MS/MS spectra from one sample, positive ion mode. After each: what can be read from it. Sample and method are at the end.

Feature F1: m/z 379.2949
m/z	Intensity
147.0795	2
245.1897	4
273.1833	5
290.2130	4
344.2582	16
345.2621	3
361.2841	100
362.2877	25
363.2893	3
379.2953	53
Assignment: C22H39N2O3+; most likely C22H38N2O3 as [M+H]+. No structure assigned. RT 3.2 min.

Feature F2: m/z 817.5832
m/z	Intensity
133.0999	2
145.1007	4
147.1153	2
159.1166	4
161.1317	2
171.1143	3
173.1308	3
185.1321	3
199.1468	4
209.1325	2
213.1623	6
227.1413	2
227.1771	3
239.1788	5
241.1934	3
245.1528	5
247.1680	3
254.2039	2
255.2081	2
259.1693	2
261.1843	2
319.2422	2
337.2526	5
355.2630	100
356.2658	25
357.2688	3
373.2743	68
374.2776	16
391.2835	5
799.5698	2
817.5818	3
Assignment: Ion formula C48H81O10+; adduct and structure open. Class: Steroids and steroid derivatives. RT 3.5 min.
Chance of each structure for C24H40O5 [2M+H]+: cholic acid, CC(CCC(=O)O)C1CCC2C3C(O)CC4CC(O)CCC4(C)C3CC(O)C12C 0.30; not listed 0.70

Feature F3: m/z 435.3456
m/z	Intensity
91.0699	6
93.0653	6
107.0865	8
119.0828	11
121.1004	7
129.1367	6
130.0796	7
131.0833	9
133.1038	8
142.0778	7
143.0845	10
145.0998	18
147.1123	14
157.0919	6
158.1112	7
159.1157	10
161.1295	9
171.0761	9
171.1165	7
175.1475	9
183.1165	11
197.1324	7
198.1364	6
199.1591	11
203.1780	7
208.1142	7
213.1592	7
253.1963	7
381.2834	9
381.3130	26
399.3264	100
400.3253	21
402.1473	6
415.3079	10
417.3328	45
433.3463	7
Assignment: Ion formula C27H47O4+; adduct and structure open. Class: Steroids and steroid derivatives. RT 3.6 min.

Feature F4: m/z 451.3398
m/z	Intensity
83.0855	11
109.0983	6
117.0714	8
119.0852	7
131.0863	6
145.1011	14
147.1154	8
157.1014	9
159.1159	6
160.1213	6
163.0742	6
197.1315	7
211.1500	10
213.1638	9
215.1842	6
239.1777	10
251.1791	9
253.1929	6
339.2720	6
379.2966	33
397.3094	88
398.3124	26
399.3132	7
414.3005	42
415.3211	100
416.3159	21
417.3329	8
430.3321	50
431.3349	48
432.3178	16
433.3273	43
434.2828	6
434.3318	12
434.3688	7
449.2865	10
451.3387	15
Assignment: Ion formula C27H47O5+; adduct and structure open. Class: Steroids and steroid derivatives. RT 3.3 min.

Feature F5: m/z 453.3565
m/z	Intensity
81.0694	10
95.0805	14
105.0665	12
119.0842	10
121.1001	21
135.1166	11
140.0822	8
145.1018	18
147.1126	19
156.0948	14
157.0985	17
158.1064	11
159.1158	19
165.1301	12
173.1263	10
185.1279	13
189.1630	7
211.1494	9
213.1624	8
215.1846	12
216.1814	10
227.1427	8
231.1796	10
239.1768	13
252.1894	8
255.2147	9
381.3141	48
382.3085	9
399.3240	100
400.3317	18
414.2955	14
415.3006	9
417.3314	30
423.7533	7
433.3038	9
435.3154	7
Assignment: Ion formula C27H49O5+; adduct and structure open. Class: Steroids and steroid derivatives. RT 3.6 min.

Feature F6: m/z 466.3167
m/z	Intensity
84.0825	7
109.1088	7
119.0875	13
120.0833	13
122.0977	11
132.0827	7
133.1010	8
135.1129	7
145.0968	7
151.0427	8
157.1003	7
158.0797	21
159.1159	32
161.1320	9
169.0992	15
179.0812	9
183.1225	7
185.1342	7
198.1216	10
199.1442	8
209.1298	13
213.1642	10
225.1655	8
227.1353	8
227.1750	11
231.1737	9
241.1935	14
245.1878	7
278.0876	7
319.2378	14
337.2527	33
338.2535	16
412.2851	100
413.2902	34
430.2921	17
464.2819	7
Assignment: Ion formula C26H44NO6+; adduct and structure open. Class: Steroids and steroid derivatives. RT 3.2 min.

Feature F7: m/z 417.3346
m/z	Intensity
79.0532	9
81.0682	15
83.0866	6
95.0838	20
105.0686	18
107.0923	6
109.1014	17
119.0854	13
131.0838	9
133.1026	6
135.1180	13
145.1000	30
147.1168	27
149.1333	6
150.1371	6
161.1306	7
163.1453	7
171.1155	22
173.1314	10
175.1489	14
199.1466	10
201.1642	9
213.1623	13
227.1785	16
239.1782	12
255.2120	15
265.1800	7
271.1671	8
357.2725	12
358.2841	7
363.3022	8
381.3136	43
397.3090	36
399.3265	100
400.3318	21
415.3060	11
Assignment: Ion formula C27H45O3+; adduct and structure open. Class: Steroids and steroid derivatives. Possibly an in-source product of F3. RT 3.6 min.

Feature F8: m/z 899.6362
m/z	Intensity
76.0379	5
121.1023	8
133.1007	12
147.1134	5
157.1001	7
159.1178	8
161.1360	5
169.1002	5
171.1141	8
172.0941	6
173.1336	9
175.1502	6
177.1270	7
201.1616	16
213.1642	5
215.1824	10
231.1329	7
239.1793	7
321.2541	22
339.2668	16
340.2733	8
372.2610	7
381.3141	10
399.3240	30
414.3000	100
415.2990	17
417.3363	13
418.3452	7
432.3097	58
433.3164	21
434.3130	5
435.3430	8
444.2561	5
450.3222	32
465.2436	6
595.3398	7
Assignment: Ion formula C52H87N2O10+; adduct and structure open. Class: Steroids and steroid derivatives. RT 3.6 min.
